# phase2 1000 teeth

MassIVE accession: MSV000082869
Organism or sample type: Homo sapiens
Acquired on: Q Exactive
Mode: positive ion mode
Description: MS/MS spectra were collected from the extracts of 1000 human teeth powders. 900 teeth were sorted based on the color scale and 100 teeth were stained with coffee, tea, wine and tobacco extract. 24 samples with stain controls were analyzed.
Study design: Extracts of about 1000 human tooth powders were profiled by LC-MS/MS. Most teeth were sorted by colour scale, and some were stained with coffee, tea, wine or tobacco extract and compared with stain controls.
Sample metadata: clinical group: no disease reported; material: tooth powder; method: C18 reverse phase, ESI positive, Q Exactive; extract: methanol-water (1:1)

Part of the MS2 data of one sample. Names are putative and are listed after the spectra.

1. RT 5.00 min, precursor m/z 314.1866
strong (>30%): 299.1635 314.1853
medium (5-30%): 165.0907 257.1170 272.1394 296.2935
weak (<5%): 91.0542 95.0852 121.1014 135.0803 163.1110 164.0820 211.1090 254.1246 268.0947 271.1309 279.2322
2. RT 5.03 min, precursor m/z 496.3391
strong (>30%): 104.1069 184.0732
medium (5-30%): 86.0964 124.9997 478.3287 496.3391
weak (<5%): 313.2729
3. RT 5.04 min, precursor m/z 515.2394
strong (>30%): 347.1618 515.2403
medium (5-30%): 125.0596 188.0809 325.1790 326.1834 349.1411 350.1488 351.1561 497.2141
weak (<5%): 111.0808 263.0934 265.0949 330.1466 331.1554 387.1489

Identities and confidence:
1 (314.1866): Unknown.
2 (496.3391): LPC 16:0, C24H50NO7P, [M+H]+; lysophosphatidylcholine by its class-specific fragments.
Peak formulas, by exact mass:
  496.3391: C24H51NO7P+ (precursor)
  478.3287: C24H49NO6P+
  184.0732: C5H15NO4P+
  124.9997: C2H6O4P+
  104.1069: C5H14NO+
  86.0964: C5H12N+
3 (515.2394): No annotation.
